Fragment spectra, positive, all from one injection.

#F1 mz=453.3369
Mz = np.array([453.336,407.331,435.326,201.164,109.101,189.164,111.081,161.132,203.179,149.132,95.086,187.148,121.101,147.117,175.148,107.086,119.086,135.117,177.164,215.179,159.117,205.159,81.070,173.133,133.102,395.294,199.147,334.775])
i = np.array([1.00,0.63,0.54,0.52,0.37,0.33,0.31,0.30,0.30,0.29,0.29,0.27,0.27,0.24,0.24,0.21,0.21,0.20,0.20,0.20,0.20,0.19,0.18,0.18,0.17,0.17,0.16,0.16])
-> Composition C30H45O3+; not identified further. Class: Prenol lipids. (p = 1.00). Observed at 5.5 min.
Fragment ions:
- 453.336: precursor
- 435.326: C30H43O2+ loss of H2O
- 407.331: C29H43O+ loss of CH2O2
- 395.294: C27H39O2+ loss of C3H6O
- 215.179: C16H23+
- 205.159: C14H21O+
- 203.179: C15H23+
- 201.164: C15H21+
- 199.147: C15H19+
- 189.164: C14H21+
- 187.148: C14H19+
- 177.164: C13H21+
- 175.148: C13H19+
- 173.133: C13H17+
- 161.132: C12H17+
- 159.117: C12H15+
- 149.132: C11H17+
- 147.117: C11H15+
- 135.117: C10H15+
- 133.102: C10H13+
- 121.101: C9H13+
- 119.086: C9H11+
- 111.081: C7H11O+
- 109.101: C8H13+
- 107.086: C8H11+
- 95.086: C7H11+
- 81.070: C6H9+

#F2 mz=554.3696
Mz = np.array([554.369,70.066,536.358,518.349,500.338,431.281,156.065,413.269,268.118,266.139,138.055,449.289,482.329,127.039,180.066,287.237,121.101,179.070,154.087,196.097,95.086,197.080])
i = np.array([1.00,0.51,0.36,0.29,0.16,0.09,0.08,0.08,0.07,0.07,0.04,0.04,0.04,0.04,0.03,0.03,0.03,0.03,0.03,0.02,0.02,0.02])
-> C30H52NO8+ fits the precursor and fragments; [M+H]+ of C30H51NO8. Structure not assigned. Observed at 5.5 min.
Fragment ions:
- 554.369: precursor
- 536.358: C30H50NO7+ loss of H2O
- 518.349: C30H48NO6+ loss of 2 H2O
- 500.338: C30H46NO5+ loss of 3 H2O
- 482.329: C30H44NO4+ loss of H8O4
- 449.289: C26H41O6+
- 287.237: C20H31O+
- 268.118: C13H18NO5+
- 266.139: C14H20NO4+
- 197.080: C10H13O4+
- 196.097: C10H14NO3+
- 180.066: C9H10NO3+
- 179.070: C10H11O3+
- 156.065: C7H10NO3+
- 154.087: C8H12NO2+
- 138.055: C7H8NO2+
- 127.039: C6H7O3+
- 121.101: C9H13+
- 95.086: C7H11+
- 70.066: C4H8N+

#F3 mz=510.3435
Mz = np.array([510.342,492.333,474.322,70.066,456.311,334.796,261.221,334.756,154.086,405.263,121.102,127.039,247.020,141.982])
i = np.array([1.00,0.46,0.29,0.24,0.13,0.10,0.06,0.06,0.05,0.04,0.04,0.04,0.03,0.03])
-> Ion formula probably C28H48NO7+. (p = 0.83). Observed at 5.5 min.
Fragment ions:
- 510.342: precursor
- 492.333: C28H46NO6+ loss of H2O
- 474.322: C28H44NO5+ loss of 2 H2O
- 456.311: C28H42NO4+ loss of 3 H2O
- 405.263: C24H37O5+
- 261.221: C18H29O+
- 154.086: C8H12NO2+
- 127.039: C6H7O3+
- 121.102: C9H13+
- 70.066: C4H8N+

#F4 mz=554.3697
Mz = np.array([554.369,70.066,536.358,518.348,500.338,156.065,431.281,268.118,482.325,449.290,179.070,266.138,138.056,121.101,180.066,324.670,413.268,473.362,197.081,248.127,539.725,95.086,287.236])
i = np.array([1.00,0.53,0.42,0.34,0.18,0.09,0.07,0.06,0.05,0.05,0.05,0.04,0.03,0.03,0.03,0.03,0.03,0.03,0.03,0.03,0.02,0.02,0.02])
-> Formula C30H51NO8 ([M+H]+), rings plus double bonds: 6. No structure assigned. Observed at 5.5 min.
Fragment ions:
- 554.369: precursor
- 536.358: C30H50NO7+ loss of H2O
- 518.348: C30H48NO6+ loss of 2 H2O
- 500.338: C30H46NO5+ loss of 3 H2O
- 482.325: C30H44NO4+ loss of H8O4
- 449.290: C26H41O6+
- 287.236: C20H31O+
- 268.118: C13H18NO5+
- 248.127: C14H18NO3+
- 197.081: C10H13O4+
- 180.066: C9H10NO3+
- 179.070: C10H11O3+
- 156.065: C7H10NO3+
- 138.056: C7H8NO2+
- 121.101: C9H13+
- 95.086: C7H11+
- 70.066: C4H8N+

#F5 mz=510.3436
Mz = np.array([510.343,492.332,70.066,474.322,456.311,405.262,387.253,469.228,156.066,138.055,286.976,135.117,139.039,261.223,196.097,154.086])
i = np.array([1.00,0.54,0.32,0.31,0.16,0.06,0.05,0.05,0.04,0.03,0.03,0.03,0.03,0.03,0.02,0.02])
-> Ion formula probably C28H48NO7+. (p = 0.83). Observed at 5.5 min.
Fragment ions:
- 510.343: precursor
- 492.332: C28H46NO6+ loss of H2O
- 474.322: C28H44NO5+ loss of 2 H2O
- 456.311: C28H42NO4+ loss of 3 H2O
- 405.262: C24H37O5+
- 261.223: C18H29O+
- 196.097: C10H14NO3+
- 156.066: C7H10NO3+
- 154.086: C8H12NO2+
- 139.039: C7H7O3+
- 138.055: C7H8NO2+
- 135.117: C10H15+
- 70.066: C4H8N+

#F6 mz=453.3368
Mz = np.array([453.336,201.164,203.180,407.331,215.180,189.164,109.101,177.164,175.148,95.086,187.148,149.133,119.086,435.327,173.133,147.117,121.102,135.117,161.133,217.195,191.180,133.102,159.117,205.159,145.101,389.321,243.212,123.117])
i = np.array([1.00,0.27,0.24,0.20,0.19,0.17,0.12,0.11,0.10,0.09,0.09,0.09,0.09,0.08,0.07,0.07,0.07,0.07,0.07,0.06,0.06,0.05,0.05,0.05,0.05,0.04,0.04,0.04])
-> Composition C30H45O3+; not identified further. Class: Prenol lipids. (p = 1.00). Observed at 5.5 min.
Fragment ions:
- 453.336: precursor
- 435.327: C30H43O2+ loss of H2O
- 407.331: C29H43O+ loss of CH2O2
- 389.321: C29H41+ loss of CH2O2 + H2O
- 243.212: C18H27+
- 217.195: C16H25+
- 215.180: C16H23+
- 205.159: C14H21O+
- 203.180: C15H23+
- 201.164: C15H21+
- 191.180: C14H23+
- 189.164: C14H21+
- 187.148: C14H19+
- 177.164: C13H21+
- 175.148: C13H19+
- 173.133: C13H17+
- 161.133: C12H17+
- 159.117: C12H15+
- 149.133: C11H17+
- 147.117: C11H15+
- 145.101: C11H13+
- 135.117: C10H15+
- 133.102: C10H13+
- 123.117: C9H15+
- 121.102: C9H13+
- 119.086: C9H11+
- 109.101: C8H13+
- 95.086: C7H11+

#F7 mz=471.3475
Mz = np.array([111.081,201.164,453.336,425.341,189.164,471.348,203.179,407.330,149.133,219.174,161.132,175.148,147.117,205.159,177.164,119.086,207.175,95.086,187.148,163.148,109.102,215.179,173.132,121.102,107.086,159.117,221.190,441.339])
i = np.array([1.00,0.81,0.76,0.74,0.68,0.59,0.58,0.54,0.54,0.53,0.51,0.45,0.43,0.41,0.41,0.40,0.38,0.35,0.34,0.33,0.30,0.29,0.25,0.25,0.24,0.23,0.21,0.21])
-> Composition C30H47O4+; not identified further. (p = 1.00). Observed at 5.5 min.
Fragment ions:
- 471.348: precursor
- 453.336: C30H45O3+ loss of H2O
- 441.339: C29H45O3+ loss of CH2O
- 425.341: C29H45O2+ loss of CH2O2
- 407.330: C29H43O+ loss of CH2O2 + H2O
- 221.190: C15H25O+
- 219.174: C15H23O+
- 215.179: C16H23+
- 207.175: C14H23O+
- 205.159: C14H21O+
- 203.179: C15H23+
- 201.164: C15H21+
- 189.164: C14H21+
- 187.148: C14H19+
- 177.164: C13H21+
- 175.148: C13H19+
- 173.132: C13H17+
- 163.148: C12H19+
- 161.132: C12H17+
- 159.117: C12H15+
- 149.133: C11H17+
- 147.117: C11H15+
- 121.102: C9H13+
- 119.086: C9H11+
- 111.081: C7H11O+
- 109.102: C8H13+
- 107.086: C8H11+
- 95.086: C7H11+

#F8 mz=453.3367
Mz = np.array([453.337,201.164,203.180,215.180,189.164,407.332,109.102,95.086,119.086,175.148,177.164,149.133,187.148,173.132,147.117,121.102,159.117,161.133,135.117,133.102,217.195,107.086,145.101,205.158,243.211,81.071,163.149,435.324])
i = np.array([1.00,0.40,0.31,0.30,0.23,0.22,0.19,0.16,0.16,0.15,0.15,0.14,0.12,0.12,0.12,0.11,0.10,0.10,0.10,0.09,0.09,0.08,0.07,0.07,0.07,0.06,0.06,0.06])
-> Composition C30H45O3+; not identified further. Class: Prenol lipids. (p = 1.00). Observed at 5.6 min.
Fragment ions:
- 453.337: precursor
- 407.332: C29H43O+ loss of CH2O2
- 243.211: C18H27+
- 217.195: C16H25+
- 215.180: C16H23+
- 205.158: C14H21O+
- 203.180: C15H23+
- 201.164: C15H21+
- 189.164: C14H21+
- 187.148: C14H19+
- 177.164: C13H21+
- 175.148: C13H19+
- 173.132: C13H17+
- 163.149: C12H19+
- 161.133: C12H17+
- 159.117: C12H15+
- 149.133: C11H17+
- 147.117: C11H15+
- 145.101: C11H13+
- 135.117: C10H15+
- 133.102: C10H13+
- 121.102: C9H13+
- 119.086: C9H11+
- 109.102: C8H13+
- 107.086: C8H11+
- 95.086: C7H11+
- 81.071: C6H9+

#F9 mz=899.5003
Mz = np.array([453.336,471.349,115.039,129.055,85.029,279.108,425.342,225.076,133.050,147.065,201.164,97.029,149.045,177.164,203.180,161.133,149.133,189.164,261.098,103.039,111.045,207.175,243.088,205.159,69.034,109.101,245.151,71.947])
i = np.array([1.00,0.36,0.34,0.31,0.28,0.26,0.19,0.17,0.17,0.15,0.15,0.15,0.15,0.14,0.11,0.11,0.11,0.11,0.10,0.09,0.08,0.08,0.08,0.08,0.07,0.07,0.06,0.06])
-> Composition C46H75O17+; not identified further. Class: Prenol lipids. (p = 0.99). Observed at 5.6 min.
Fragment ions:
- 471.349: C30H47O4+
- 453.336: C30H45O3+
- 425.342: C29H45O2+
- 279.108: C11H19O8+
- 261.098: C11H17O7+
- 225.076: C11H13O5+
- 207.175: C14H23O+
- 205.159: C14H21O+
- 203.180: C15H23+
- 201.164: C15H21+
- 189.164: C14H21+
- 177.164: C13H21+
- 161.133: C12H17+
- 149.133: C11H17+
- 149.045: C5H9O5+
- 147.065: C6H11O4+
- 133.050: C5H9O4+
- 129.055: C6H9O3+
- 115.039: C5H7O3+
- 111.045: C6H7O2+
- 109.101: C8H13+
- 103.039: C4H7O3+
- 97.029: C5H5O2+
- 85.029: C4H5O2+
- 69.034: C4H5O+

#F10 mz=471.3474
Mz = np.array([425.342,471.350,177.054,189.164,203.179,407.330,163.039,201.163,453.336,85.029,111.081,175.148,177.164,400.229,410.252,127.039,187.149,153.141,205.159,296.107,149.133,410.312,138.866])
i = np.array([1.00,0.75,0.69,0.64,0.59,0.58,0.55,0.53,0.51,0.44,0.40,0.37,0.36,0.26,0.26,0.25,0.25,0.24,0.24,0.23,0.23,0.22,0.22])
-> Composition C30H47O4+; not identified further. (p = 1.00). Observed at 5.6 min.
Fragment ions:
- 471.350: precursor
- 453.336: C30H45O3+ loss of H2O
- 425.342: C29H45O2+ loss of CH2O2
- 407.330: C29H43O+ loss of CH2O2 + H2O
- 205.159: C14H21O+
- 203.179: C15H23+
- 189.164: C14H21+
- 187.149: C14H19+
- 177.164: C13H21+
- 177.054: C10H9O3+
- 175.148: C13H19+
- 163.039: C9H7O3+
- 149.133: C11H17+
- 127.039: C6H7O3+
- 111.081: C7H11O+
- 85.029: C4H5O2+

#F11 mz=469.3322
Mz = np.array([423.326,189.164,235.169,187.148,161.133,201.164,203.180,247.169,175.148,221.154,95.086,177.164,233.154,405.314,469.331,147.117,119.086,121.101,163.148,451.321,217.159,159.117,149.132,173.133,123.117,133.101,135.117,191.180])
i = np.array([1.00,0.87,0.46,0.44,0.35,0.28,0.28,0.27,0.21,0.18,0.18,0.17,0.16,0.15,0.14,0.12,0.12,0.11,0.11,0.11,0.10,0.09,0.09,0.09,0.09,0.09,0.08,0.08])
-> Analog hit: Hederagenin | CC1(C)CCC2(C(=O)O)CCC3(C)C(=CCC4C5(C)CCC(O)C(C)(CO)C5CCC43C)C2C1 | [M+H]+ | delta -4.0313 | -H4. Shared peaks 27, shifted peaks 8. Formula C30H44O4, [M+H]+. The scaffold is a hypothesis. Observed at 5.7 min.
Fragment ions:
- 469.331: precursor
- 451.321: C30H43O3+ loss of H2O
- 423.326: C29H43O2+ loss of CH2O2
- 405.314: C29H41O+ loss of CH2O2 + H2O
- 247.169: C16H23O2+
- 217.159: C15H21O+
- 203.180: C15H23+
- 201.164: C15H21+
- 191.180: C14H23+
- 189.164: C14H21+
- 187.148: C14H19+
- 177.164: C13H21+
- 175.148: C13H19+
- 173.133: C13H17+
- 163.148: C12H19+
- 161.133: C12H17+
- 159.117: C12H15+
- 149.132: C11H17+
- 147.117: C11H15+
- 135.117: C10H15+
- 133.101: C10H13+
- 123.117: C9H15+
- 121.101: C9H13+
- 119.086: C9H11+
- 95.086: C7H11+

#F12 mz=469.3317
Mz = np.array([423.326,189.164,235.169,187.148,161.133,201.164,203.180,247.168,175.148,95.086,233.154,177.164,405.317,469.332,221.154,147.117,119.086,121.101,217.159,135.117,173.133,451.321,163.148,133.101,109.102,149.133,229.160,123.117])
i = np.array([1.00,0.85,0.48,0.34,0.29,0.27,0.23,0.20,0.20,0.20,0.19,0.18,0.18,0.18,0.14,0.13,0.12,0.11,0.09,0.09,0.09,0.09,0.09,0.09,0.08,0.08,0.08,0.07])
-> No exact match. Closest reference: Hederagenin, CC1(C)CCC2(C(=O)O)CCC3(C)C(=CCC4C5(C)CCC(O)C(C)(CO)C5CCC43C)C2C1 ([M+H]+ 473.3625), shifted by -4.0313 (-H4). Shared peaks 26, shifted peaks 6. Formula C30H44O4, [M+H]+. The scaffold is a hypothesis. Observed at 5.7 min.
Fragment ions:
- 469.332: precursor
- 451.321: C30H43O3+ loss of H2O
- 423.326: C29H43O2+ loss of CH2O2
- 405.317: C29H41O+ loss of CH2O2 + H2O
- 217.159: C15H21O+
- 203.180: C15H23+
- 201.164: C15H21+
- 189.164: C14H21+
- 187.148: C14H19+
- 177.164: C13H21+
- 175.148: C13H19+
- 173.133: C13H17+
- 163.148: C12H19+
- 161.133: C12H17+
- 149.133: C11H17+
- 147.117: C11H15+
- 135.117: C10H15+
- 133.101: C10H13+
- 123.117: C9H15+
- 121.101: C9H13+
- 119.086: C9H11+
- 109.102: C8H13+
- 95.086: C7H11+

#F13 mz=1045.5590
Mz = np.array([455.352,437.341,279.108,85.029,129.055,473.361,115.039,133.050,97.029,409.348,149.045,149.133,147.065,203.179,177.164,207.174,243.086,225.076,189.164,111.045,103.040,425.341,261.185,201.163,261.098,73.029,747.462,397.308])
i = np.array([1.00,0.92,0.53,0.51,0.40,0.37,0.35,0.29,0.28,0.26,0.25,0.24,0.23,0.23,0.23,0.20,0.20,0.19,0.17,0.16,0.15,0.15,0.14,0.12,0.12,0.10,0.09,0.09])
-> Likely formula C52H84O21 ([M+H]+, ion C52H85O21+). Class: Prenol lipids. (p = 0.96). Observed at 5.7 min.
Fragment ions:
- 455.352: C30H47O3+
- 437.341: C30H45O2+
- 425.341: C29H45O2+
- 409.348: C29H45O+
- 279.108: C11H19O8+
- 261.185: C17H25O2+
- 261.098: C11H17O7+
- 243.086: C11H15O6+
- 225.076: C11H13O5+
- 207.174: C14H23O+
- 203.179: C15H23+
- 201.163: C15H21+
- 189.164: C14H21+
- 177.164: C13H21+
- 149.133: C11H17+
- 149.045: C5H9O5+
- 147.065: C6H11O4+
- 133.050: C5H9O4+
- 129.055: C6H9O3+
- 115.039: C5H7O3+
- 111.045: C6H7O2+
- 103.040: C4H7O3+
- 97.029: C5H5O2+
- 85.029: C4H5O2+
- 73.029: C3H5O2+

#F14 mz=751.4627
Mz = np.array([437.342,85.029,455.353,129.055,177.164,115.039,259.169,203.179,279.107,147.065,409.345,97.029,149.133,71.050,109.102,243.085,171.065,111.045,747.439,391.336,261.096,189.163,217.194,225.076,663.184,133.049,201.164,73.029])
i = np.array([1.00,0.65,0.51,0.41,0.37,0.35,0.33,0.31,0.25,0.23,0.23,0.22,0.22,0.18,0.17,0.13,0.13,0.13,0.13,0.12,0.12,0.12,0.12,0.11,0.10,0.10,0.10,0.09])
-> [M+H]+ of C41H66O12: alpha-Hederin, CC1OC(OC2C(OC3CCC4(C)C(CCC5(C)C4CC=C4C6CC(C)(C)CCC6(C(=O)O)CCC45C)C3(C)CO)OCC(O)C2O)C(O)C(O)C1O, or an isomer much like it. Class: Prenol lipids. (p = 0.96). Observed at 5.8 min.
Fragment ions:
- 455.353: C30H47O3+
- 437.342: C30H45O2+
- 409.345: C29H45O+
- 391.336: C29H43+
- 279.107: C11H19O8+
- 261.096: C11H17O7+
- 259.169: C17H23O2+
- 243.085: C11H15O6+
- 225.076: C11H13O5+
- 217.194: C16H25+
- 203.179: C15H23+
- 201.164: C15H21+
- 189.163: C14H21+
- 177.164: C13H21+
- 171.065: C8H11O4+
- 149.133: C11H17+
- 147.065: C6H11O4+
- 133.049: C5H9O4+
- 129.055: C6H9O3+
- 115.039: C5H7O3+
- 111.045: C6H7O2+
- 109.102: C8H13+
- 97.029: C5H5O2+
- 85.029: C4H5O2+
- 73.029: C3H5O2+
- 71.050: C4H7O+
Structure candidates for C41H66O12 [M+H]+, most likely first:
- alpha-Hederin, CC1OC(OC2C(OC3CCC4(C)C(CCC5(C)C4CC=C4C6CC(C)(C)CCC6(C(=O)O)CCC45C)C3(C)CO)OCC(O)C2O)C(O)C(O)C1O: 0.22
- Pulchinenoside A, C=C(C)C1CCC2(C(=O)O)CCC3(C)C(CCC4C5(C)CCC(OC6OCC(O)C(O)C6OC6OC(C)C(O)C(O)C6O)C(C)(CO)C5CCC43C)C12: 0.07
- CC1OC(OC2COC(OC3CCC4(C)C(CCC5(C)C4CC=C4C6CC(C)(C)CCC6(C(=O)O)CCC45C)C3(C)CO)C(O)C2O)C(O)C(O)C1O: 0.04
- not listed: 0.67

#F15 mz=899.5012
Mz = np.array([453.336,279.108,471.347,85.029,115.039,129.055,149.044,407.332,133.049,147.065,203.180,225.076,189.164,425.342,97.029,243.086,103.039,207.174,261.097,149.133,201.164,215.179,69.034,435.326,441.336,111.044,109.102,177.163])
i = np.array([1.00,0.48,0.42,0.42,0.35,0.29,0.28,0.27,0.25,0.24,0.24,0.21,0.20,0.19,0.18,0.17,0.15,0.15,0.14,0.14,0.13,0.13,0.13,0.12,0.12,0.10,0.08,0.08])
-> Likely formula C46H74O17 ([M+H]+, ion C46H75O17+). Class: Prenol lipids. (p = 0.97). Observed at 5.9 min.
Fragment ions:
- 471.347: C30H47O4+
- 453.336: C30H45O3+
- 441.336: C29H45O3+
- 435.326: C30H43O2+
- 425.342: C29H45O2+
- 407.332: C29H43O+
- 279.108: C11H19O8+
- 261.097: C11H17O7+
- 243.086: C11H15O6+
- 225.076: C11H13O5+
- 215.179: C16H23+
- 207.174: C14H23O+
- 203.180: C15H23+
- 201.164: C15H21+
- 189.164: C14H21+
- 177.163: C13H21+
- 149.133: C11H17+
- 149.044: C5H9O5+
- 147.065: C6H11O4+
- 133.049: C5H9O4+
- 129.055: C6H9O3+
- 115.039: C5H7O3+
- 111.044: C6H7O2+
- 109.102: C8H13+
- 103.039: C4H7O3+
- 97.029: C5H5O2+
- 85.029: C4H5O2+
- 69.034: C4H5O+

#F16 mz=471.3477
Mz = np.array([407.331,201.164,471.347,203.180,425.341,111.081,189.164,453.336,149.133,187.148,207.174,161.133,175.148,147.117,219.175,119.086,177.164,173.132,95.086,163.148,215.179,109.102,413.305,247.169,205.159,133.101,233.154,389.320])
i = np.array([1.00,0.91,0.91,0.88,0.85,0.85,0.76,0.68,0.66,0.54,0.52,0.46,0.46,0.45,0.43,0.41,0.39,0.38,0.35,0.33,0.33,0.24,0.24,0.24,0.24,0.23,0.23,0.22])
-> Composition C30H47O4+; not identified further. Class: Prenol lipids. (p = 1.00). Observed at 5.9 min.
Fragment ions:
- 471.347: precursor
- 453.336: C30H45O3+ loss of H2O
- 425.341: C29H45O2+ loss of CH2O2
- 413.305: C27H41O3+ loss of C3H6O
- 407.331: C29H43O+ loss of CH2O2 + H2O
- 389.320: C29H41+ loss of CH6O4
- 247.169: C16H23O2+
- 233.154: C15H21O2+
- 219.175: C15H23O+
- 215.179: C16H23+
- 207.174: C14H23O+
- 205.159: C14H21O+
- 203.180: C15H23+
- 201.164: C15H21+
- 189.164: C14H21+
- 187.148: C14H19+
- 177.164: C13H21+
- 175.148: C13H19+
- 173.132: C13H17+
- 163.148: C12H19+
- 161.133: C12H17+
- 149.133: C11H17+
- 147.117: C11H15+
- 133.101: C10H13+
- 119.086: C9H11+
- 111.081: C7H11O+
- 109.102: C8H13+
- 95.086: C7H11+

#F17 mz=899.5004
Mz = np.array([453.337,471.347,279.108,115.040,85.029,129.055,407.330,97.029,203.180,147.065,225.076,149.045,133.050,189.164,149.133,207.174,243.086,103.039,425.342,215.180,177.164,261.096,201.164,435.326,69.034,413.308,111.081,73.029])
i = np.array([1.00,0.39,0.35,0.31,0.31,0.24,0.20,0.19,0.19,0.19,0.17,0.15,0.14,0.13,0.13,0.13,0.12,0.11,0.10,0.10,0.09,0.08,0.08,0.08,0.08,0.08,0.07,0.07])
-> Composition C46H75O17+; not identified further. Class: Prenol lipids. (p = 0.99). Observed at 5.9 min.
Fragment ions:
- 471.347: C30H47O4+
- 453.337: C30H45O3+
- 435.326: C30H43O2+
- 425.342: C29H45O2+
- 407.330: C29H43O+
- 279.108: C11H19O8+
- 261.096: C11H17O7+
- 243.086: C11H15O6+
- 225.076: C11H13O5+
- 215.180: C16H23+
- 207.174: C14H23O+
- 203.180: C15H23+
- 201.164: C15H21+
- 189.164: C14H21+
- 177.164: C13H21+
- 149.133: C11H17+
- 149.045: C5H9O5+
- 147.065: C6H11O4+
- 133.050: C5H9O4+
- 129.055: C6H9O3+
- 115.040: C5H7O3+
- 111.081: C7H11O+
- 103.039: C4H7O3+
- 97.029: C5H5O2+
- 85.029: C4H5O2+
- 73.029: C3H5O2+
- 69.034: C4H5O+

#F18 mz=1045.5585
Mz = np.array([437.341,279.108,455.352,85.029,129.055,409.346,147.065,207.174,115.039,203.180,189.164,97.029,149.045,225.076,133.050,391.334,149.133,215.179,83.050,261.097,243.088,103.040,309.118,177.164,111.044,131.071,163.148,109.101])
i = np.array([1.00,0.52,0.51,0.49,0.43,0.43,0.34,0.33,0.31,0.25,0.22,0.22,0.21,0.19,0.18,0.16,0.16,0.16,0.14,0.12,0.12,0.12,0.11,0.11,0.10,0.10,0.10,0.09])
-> Likely formula C52H84O21 ([M+H]+, ion C52H85O21+). (p = 0.98). Observed at 5.9 min.
Fragment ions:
- 455.352: C30H47O3+
- 437.341: C30H45O2+
- 409.346: C29H45O+
- 309.118: C12H21O9+
- 279.108: C11H19O8+
- 261.097: C11H17O7+
- 243.088: C11H15O6+
- 225.076: C11H13O5+
- 215.179: C16H23+
- 207.174: C14H23O+
- 203.180: C15H23+
- 189.164: C14H21+
- 177.164: C13H21+
- 163.148: C12H19+
- 149.133: C11H17+
- 149.045: C5H9O5+
- 147.065: C6H11O4+
- 133.050: C5H9O4+
- 131.071: C6H11O3+
- 129.055: C6H9O3+
- 115.039: C5H7O3+
- 111.044: C6H7O2+
- 109.101: C8H13+
- 103.040: C4H7O3+
- 97.029: C5H5O2+
- 85.029: C4H5O2+
- 83.050: C5H7O+

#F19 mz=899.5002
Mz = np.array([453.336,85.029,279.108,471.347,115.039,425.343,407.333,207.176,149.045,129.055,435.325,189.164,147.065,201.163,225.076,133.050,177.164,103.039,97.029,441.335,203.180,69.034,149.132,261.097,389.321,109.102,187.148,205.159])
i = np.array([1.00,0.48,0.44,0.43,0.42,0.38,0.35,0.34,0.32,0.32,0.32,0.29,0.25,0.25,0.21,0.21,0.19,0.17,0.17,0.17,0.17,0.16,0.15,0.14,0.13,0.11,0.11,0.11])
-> Likely formula C46H74O17 ([M+H]+, ion C46H75O17+). Class: Prenol lipids. (p = 0.97). Observed at 5.9 min.
Fragment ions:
- 471.347: C30H47O4+
- 453.336: C30H45O3+
- 441.335: C29H45O3+
- 435.325: C30H43O2+
- 425.343: C29H45O2+
- 407.333: C29H43O+
- 389.321: C29H41+
- 279.108: C11H19O8+
- 261.097: C11H17O7+
- 225.076: C11H13O5+
- 207.176: C14H23O+
- 205.159: C14H21O+
- 203.180: C15H23+
- 201.163: C15H21+
- 189.164: C14H21+
- 187.148: C14H19+
- 177.164: C13H21+
- 149.132: C11H17+
- 149.045: C5H9O5+
- 147.065: C6H11O4+
- 133.050: C5H9O4+
- 129.055: C6H9O3+
- 115.039: C5H7O3+
- 109.102: C8H13+
- 103.039: C4H7O3+
- 97.029: C5H5O2+
- 85.029: C4H5O2+
- 69.034: C4H5O+

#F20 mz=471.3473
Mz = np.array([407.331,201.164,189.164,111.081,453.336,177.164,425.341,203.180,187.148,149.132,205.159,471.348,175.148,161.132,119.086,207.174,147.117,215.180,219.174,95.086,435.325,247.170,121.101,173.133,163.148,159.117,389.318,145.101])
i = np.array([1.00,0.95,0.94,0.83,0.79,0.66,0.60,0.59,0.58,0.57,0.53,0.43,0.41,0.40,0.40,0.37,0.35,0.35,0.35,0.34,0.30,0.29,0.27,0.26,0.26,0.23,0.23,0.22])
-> Composition C30H47O4+; not identified further. (p = 1.00). Observed at 5.9 min.
Fragment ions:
- 471.348: precursor
- 453.336: C30H45O3+ loss of H2O
- 435.325: C30H43O2+ loss of 2 H2O
- 425.341: C29H45O2+ loss of CH2O2
- 407.331: C29H43O+ loss of CH2O2 + H2O
- 247.170: C16H23O2+
- 219.174: C15H23O+
- 215.180: C16H23+
- 207.174: C14H23O+
- 205.159: C14H21O+
- 203.180: C15H23+
- 201.164: C15H21+
- 189.164: C14H21+
- 187.148: C14H19+
- 177.164: C13H21+
- 175.148: C13H19+
- 173.133: C13H17+
- 163.148: C12H19+
- 161.132: C12H17+
- 159.117: C12H15+
- 149.132: C11H17+
- 147.117: C11H15+
- 145.101: C11H13+
- 121.101: C9H13+
- 119.086: C9H11+
- 111.081: C7H11O+
- 95.086: C7H11+

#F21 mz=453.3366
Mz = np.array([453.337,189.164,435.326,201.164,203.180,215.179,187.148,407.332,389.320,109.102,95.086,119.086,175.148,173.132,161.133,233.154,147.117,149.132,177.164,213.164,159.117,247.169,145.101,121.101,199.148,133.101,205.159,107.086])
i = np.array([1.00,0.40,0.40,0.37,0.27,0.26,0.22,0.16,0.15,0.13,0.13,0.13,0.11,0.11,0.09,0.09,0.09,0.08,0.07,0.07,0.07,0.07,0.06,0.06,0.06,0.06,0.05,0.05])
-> Composition C30H45O3+; not identified further. Class: Prenol lipids. (p = 1.00). Observed at 5.9 min.
Fragment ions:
- 453.337: precursor
- 435.326: C30H43O2+ loss of H2O
- 407.332: C29H43O+ loss of CH2O2
- 389.320: C29H41+ loss of CH2O2 + H2O
- 247.169: C16H23O2+
- 233.154: C15H21O2+
- 215.179: C16H23+
- 213.164: C16H21+
- 205.159: C14H21O+
- 203.180: C15H23+
- 201.164: C15H21+
- 199.148: C15H19+
- 189.164: C14H21+
- 187.148: C14H19+
- 177.164: C13H21+
- 175.148: C13H19+
- 173.132: C13H17+
- 161.133: C12H17+
- 159.117: C12H15+
- 149.132: C11H17+
- 147.117: C11H15+
- 145.101: C11H13+
- 133.101: C10H13+
- 121.101: C9H13+
- 119.086: C9H11+
- 109.102: C8H13+
- 107.086: C8H11+
- 95.086: C7H11+

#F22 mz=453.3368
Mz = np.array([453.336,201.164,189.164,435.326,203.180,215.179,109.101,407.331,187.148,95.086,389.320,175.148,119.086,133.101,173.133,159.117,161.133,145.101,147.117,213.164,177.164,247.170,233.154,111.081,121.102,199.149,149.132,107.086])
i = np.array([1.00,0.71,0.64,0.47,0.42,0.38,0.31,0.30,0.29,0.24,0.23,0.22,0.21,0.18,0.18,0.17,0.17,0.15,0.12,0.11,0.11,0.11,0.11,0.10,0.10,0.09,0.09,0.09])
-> Composition C30H45O3+; not identified further. Class: Prenol lipids. (p = 1.00). Observed at 6.0 min.
Fragment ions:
- 453.336: precursor
- 435.326: C30H43O2+ loss of H2O
- 407.331: C29H43O+ loss of CH2O2
- 389.320: C29H41+ loss of CH2O2 + H2O
- 247.170: C16H23O2+
- 233.154: C15H21O2+
- 215.179: C16H23+
- 213.164: C16H21+
- 203.180: C15H23+
- 201.164: C15H21+
- 199.149: C15H19+
- 189.164: C14H21+
- 187.148: C14H19+
- 177.164: C13H21+
- 175.148: C13H19+
- 173.133: C13H17+
- 161.133: C12H17+
- 159.117: C12H15+
- 149.132: C11H17+
- 147.117: C11H15+
- 145.101: C11H13+
- 133.101: C10H13+
- 121.102: C9H13+
- 119.086: C9H11+
- 111.081: C7H11O+
- 109.101: C8H13+
- 107.086: C8H11+
- 95.086: C7H11+

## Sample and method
Organism: Anemone
MS platform: Orbitrap Fusion
Run details: material: flower; setting: botanical garden, adult live plants
Data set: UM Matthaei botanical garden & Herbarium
